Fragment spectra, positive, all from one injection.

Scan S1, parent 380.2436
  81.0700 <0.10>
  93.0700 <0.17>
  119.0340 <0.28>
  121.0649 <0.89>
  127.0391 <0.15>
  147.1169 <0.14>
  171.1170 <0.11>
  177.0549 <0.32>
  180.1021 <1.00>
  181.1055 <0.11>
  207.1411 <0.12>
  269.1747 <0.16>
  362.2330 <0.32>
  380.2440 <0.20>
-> Best ion formula, uncertain: C21H34NO5+. Estimated probability 0.56. Retention time: 193 s.
Fragment ions: 380.2440 C21H34NO5+ (precursor); 362.2330 C21H32NO4+ (H2O lost); 269.1747 C15H25O4+; 180.1021 C10H14NO2+; 177.0549 C10H9O3+; 171.1170 C13H15+; 147.1169 C11H15+; 127.0391 C6H7O3+; 121.0649 C8H9O+; 119.0340 C4H7O4+; 93.0700 C7H9+; 81.0700 C6H9+

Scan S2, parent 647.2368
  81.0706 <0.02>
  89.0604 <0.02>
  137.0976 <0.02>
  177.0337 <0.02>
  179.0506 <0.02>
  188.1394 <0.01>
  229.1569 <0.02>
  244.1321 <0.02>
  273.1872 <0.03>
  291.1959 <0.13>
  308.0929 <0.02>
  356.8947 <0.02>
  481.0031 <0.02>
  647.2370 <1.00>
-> Likely formula C36H36N2O8 ([M+Na]+, ion C36H36N2NaO8+). Another ion of the same compound would help confirm this. Estimated probability 0.91. Retention time: 207 s.
Fragment ions: 647.2370 C36H36N2NaO8+ (precursor); 308.0929 C18H14NO4+; 291.1959 C18H27O3+; 229.1569 C14H22NaO+; 81.0706 C6H9+

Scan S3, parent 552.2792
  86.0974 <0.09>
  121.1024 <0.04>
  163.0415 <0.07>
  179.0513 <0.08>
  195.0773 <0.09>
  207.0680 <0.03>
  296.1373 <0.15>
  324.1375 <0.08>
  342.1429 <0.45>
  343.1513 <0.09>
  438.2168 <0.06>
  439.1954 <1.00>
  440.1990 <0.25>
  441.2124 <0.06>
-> Likely formula C27H39N5O6 ([M+Na]+, ion C27H39N5NaO6+). Likely class: Polypeptides. Another ion of the same compound would help confirm this. Estimated probability 0.93. Retention time: 171 s.
Fragment ions: 439.1954 C21H28N4NaO5+; 343.1513 C18H24NaO5+; 86.0974 C5H12N+

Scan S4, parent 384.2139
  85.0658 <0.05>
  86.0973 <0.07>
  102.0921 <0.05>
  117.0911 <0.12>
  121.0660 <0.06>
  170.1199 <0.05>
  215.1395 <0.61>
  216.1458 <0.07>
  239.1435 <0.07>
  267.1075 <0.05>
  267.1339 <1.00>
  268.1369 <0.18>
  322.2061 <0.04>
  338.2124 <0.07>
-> Likely formula C18H29N3O6 ([M+H]+, ion C18H30N3O6+). Estimated probability 0.94. Retention time: 195 s.
Fragment ions: 267.1339 C13H19N2O4+; 239.1435 C17H19O+; 215.1395 C10H19N2O3+; 117.0911 C6H13O2+; 102.0921 C5H12NO+; 86.0973 C5H12N+; 85.0658 C5H9O+

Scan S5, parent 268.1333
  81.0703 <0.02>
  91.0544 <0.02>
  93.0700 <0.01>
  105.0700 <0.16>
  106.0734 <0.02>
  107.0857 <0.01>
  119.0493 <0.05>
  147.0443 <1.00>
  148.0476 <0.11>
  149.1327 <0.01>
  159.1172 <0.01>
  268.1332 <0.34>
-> Ion formula C17H18NO2+; adduct and structure open. Likely class: Cinnamic acids and derivatives. Estimated probability 1.00. Retention time: 230 s.
Fragment ions: 268.1332 C17H18NO2+ (precursor); 147.0443 C9H7O2+; 119.0493 C8H7O+; 105.0700 C8H9+

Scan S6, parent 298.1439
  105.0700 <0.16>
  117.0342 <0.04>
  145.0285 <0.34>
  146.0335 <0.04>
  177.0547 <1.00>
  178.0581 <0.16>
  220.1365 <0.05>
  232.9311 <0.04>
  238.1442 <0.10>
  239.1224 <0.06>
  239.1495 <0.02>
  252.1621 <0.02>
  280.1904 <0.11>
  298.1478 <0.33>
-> Ion formula C18H20NO3+; adduct and structure open. Likely class: Cinnamic acids and derivatives. Estimated probability 1.00. Retention time: 225 s.
Fragment ions: 177.0547 C10H9O3+; 145.0285 C9H5O2+; 105.0700 C8H9+

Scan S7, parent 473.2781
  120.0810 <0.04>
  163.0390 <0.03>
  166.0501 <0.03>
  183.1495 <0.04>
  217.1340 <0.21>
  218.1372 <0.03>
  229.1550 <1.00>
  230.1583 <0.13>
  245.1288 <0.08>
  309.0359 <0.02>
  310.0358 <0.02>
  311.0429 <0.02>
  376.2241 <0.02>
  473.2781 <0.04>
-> Ion formula C25H37N4O5+; adduct and structure open. Likely class: Polypeptides. Estimated probability 1.00. Retention time: 165 s.
Fragment ions: 473.2781 C25H37N4O5+ (precursor); 245.1288 C14H17N2O2+; 229.1550 C11H21N2O3+; 217.1340 C13H17N2O+; 183.1495 C10H19N2O+; 120.0810 C8H10N+

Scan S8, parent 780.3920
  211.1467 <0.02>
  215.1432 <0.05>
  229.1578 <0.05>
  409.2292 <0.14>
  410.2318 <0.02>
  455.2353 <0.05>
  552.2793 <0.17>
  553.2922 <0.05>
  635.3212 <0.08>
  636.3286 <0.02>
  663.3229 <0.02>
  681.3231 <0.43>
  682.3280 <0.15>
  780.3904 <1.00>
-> Likely formula C37H55N7O10 ([M+Na]+, ion C37H55N7NaO10+). Likely class: Carboxylic acids and derivatives. Estimated probability 0.93. Retention time: 169 s.
Possible structures for C37H55N7O10 [M+Na]+ (probability): CC(NC(=O)C(N)C(C)C)C(=O)N1CCCC1C(=O)NC(Cc1ccccc1)C(=O)N1CCCC1C(=O)NC(CCC(=O)O)C(=O)NC(C(=O)O)C(C)C (in silico) (0.21); other (0.79)
Fragment ions: 780.3904 C37H55N7NaO10+ (precursor); 215.1432 C15H19O+

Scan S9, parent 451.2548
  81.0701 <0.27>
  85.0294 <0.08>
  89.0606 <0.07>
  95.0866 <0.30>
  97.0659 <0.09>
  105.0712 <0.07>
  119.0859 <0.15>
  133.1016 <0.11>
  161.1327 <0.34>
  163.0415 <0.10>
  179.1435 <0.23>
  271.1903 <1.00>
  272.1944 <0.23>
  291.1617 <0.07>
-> Likely formula C21H38O10 ([M+H]+, ion C21H39O10+). Estimated probability 0.96. Retention time: 185 s.
Fragment ions: 271.1903 C15H27O4+; 179.1435 C12H19O+; 161.1327 C12H17+; 133.1016 C10H13+; 119.0859 C9H11+; 97.0659 C6H9O+; 95.0866 C7H11+; 89.0606 C4H9O2+; 85.0294 C4H5O2+; 81.0701 C6H9+

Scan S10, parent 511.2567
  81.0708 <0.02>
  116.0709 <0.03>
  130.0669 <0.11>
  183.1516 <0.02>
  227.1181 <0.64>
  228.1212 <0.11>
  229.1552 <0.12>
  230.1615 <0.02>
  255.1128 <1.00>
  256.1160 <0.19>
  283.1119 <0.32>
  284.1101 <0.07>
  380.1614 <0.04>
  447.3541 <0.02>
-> Likely formula C27H34N4O6 ([M+H]+, ion C27H35N4O6+). Estimated probability 0.96. Retention time: 208 s.
Fragment ions: 380.1614 C21H22N3O4+; 255.1128 C15H15N2O2+; 229.1552 C11H21N2O3+; 227.1181 C14H15N2O+

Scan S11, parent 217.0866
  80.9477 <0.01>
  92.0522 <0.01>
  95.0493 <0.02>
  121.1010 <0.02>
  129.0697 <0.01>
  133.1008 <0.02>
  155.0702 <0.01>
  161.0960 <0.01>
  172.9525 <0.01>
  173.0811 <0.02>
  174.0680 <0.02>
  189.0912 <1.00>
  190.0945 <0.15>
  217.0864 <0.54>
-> Best ion formula, uncertain: C13H13O3+. Estimated probability 0.63. Retention time: 235 s.
Fragment ions: 217.0864 C13H13O3+ (precursor); 189.0912 C12H13O2+ (CO lost)

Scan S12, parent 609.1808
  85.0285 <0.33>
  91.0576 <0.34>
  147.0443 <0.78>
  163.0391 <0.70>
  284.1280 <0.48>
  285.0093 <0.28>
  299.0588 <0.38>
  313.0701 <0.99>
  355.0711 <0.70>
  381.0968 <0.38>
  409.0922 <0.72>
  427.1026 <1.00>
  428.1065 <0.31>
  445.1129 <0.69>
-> Likely formula C28H32O15 ([M+H]+, ion C28H33O15+). Estimated probability 0.94. Retention time: 187 s.
Fragment ions: 445.1129 C22H21O10+; 427.1026 C22H19O9+; 381.0968 C21H17O7+; 355.0711 C8H19O15+; 313.0701 C17H13O6+; 285.0093 C7H9O12+; 163.0391 C9H7O3+; 147.0443 C9H7O2+; 85.0285 C4H5O2+

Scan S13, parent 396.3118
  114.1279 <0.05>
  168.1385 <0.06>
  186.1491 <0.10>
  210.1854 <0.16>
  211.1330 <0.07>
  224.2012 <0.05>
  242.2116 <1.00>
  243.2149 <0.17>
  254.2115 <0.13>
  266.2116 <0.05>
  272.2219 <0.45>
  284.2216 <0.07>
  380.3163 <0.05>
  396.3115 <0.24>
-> The ion is best explained as C23H42NO4+. Retention time: 253 s.
Fragment ions: 396.3115 C23H42NO4+ (precursor); 284.2216 C16H30NO3+; 272.2219 C15H30NO3+; 266.2116 C16H28NO2+; 254.2115 C15H28NO2+; 242.2116 C14H28NO2+; 224.2012 C14H26NO+; 211.1330 C12H19O3+; 210.1854 C13H24NO+; 186.1491 C10H20NO2+; 168.1385 C10H18NO+; 114.1279 C7H16N+

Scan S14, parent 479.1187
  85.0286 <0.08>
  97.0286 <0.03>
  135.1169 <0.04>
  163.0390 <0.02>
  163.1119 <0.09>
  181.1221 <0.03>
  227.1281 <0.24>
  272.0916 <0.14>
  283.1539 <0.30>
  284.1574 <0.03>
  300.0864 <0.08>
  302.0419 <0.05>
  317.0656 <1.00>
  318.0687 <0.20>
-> Ion formula C22H23O12+; adduct and structure open. Likely class: Flavonoids. Estimated probability 1.00. Retention time: 168 s.
Fragment ions: 317.0656 C16H13O7+; 163.1119 C11H15O+; 85.0286 C4H5O2+

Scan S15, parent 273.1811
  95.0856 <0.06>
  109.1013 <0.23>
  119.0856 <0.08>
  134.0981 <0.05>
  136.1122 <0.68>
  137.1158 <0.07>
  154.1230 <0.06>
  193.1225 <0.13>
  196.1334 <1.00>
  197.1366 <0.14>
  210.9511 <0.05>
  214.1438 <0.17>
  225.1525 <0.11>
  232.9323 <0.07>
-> Likely formula C13H21NO4 ([M+NH4]+, ion C13H25N2O4+). Estimated probability 0.93. Retention time: 234 s.
Fragment ions: 214.1438 C11H20NO3+ (C2H5NO lost); 196.1334 C11H18NO2+ (C2H7NO2 lost); 193.1225 C12H17O2+ (CH8N2O2 lost); 154.1230 C9H16NO+; 136.1122 C9H14N+; 119.0856 C9H11+; 109.1013 C8H13+; 95.0856 C7H11+

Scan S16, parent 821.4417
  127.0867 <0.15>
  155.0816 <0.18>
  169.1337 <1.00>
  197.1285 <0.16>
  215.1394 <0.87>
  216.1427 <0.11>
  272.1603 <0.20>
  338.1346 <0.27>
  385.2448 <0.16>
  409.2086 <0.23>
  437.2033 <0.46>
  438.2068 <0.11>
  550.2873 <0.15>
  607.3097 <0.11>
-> Likely formula C38H60N8O12 ([M+H]+, ion C38H61N8O12+). Estimated probability 0.92. Retention time: 168 s.
Possible structures for C38H60N8O12 [M+H]+ (probability): CC(C)CC(NC(=O)C(NC(=O)C1CCCN1C(=O)C(CCC(=O)O)NC(=O)C1CCC(=O)N1)C(C)C)C(=O)NCC(=O)N1CCCC1C(=O)NC(C(=O)O)C(C)C (in silico) (0.20); other (0.80)
Fragment ions: 272.1603 C12H22N3O4+; 215.1394 C10H19N2O3+; 197.1285 C10H17N2O2+; 169.1337 C9H17N2O+; 155.0816 C7H11N2O2+; 127.0867 C6H11N2O+

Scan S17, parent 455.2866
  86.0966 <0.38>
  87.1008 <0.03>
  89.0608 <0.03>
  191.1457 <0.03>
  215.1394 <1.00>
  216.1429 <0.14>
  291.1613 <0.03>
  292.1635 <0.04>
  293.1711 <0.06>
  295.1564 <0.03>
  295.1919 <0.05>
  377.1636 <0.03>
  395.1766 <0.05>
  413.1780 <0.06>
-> Unknown. Retention time: 181 s.

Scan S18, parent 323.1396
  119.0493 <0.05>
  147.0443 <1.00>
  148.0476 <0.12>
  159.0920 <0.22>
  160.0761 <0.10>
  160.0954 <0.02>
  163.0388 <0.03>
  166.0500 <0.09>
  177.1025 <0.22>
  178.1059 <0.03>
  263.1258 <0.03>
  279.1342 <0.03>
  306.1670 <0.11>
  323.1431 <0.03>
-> N-(p-Coumaroyl) serotonin, O=C(C=Cc1ccc(O)cc1)NCCc1c[nH]c2ccc(O)cc12; C19H18N2O3, [M+H]+. No standard was run. Likely class: Indoles and derivatives. Estimated probability 0.92. Retention time: 190 s.
Possible structures for C19H18N2O3 [M+H]+ (probability): N-(p-Coumaroyl) serotonin, O=C(C=Cc1ccc(O)cc1)NCCc1c[nH]c2ccc(O)cc12 (0.92); other (0.08)
Fragment ions: 323.1431 C19H19N2O3+ (precursor); 177.1025 C10H13N2O+; 166.0500 C8H8NO3+; 160.0761 C10H10NO+; 159.0920 C10H11N2+; 147.0443 C9H7O2+ coumaroyl acylium; 119.0493 C8H7O+

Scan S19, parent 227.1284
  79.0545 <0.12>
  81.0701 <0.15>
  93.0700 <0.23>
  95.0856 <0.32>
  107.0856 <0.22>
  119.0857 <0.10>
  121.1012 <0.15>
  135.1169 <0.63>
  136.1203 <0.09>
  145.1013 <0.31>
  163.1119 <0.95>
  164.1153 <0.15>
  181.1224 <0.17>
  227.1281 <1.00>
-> Level 3: related to the [M+H]+ ion of Dodecanedioic acid, O=C(O)CCCCCCCCCCC(=O)O, with -H4 (-4.0313 Da). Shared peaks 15, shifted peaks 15. Likely C12H18O4, observed as [M+H]+. Treat the relationship as a lead only. Retention time: 203 s.
Fragment ions: 227.1281 C12H19O4+ (precursor); 181.1224 C11H17O2+ (CH2O2 lost); 163.1119 C11H15O+ (CH2O2 + H2O lost); 145.1013 C11H13+ (CH6O4 lost); 135.1169 C10H15+ (C2H4O4 lost); 119.0857 C9H11+; 107.0856 C8H11+; 95.0856 C7H11+; 93.0700 C7H9+; 81.0701 C6H9+; 79.0545 C6H7+

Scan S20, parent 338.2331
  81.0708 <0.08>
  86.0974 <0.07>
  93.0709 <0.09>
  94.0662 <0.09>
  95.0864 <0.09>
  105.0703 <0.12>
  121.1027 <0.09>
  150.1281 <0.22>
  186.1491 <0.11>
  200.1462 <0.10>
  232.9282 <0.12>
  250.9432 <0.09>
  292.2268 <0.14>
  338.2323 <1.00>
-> Ion formula C19H32NO4+; adduct and structure open. Estimated probability 0.98. Retention time: 210 s.
Fragment ions: 338.2323 C19H32NO4+ (precursor); 292.2268 C18H30NO2+ (CH2O2 lost); 186.1491 C10H20NO2+; 150.1281 C10H16N+; 105.0703 C8H9+; 95.0864 C7H11+; 94.0662 C6H8N+; 93.0709 C7H9+; 86.0974 C5H12N+; 81.0708 C6H9+

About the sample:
Source: Zea mays
Mass spectrometer: Q-Exactive
Preparation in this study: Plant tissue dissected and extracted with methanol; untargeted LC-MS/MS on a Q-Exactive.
Extract: methanol
Material: corn plant tissue
Treatment: untreated control
Study: Corn-Bacillus Interaction V
Tags: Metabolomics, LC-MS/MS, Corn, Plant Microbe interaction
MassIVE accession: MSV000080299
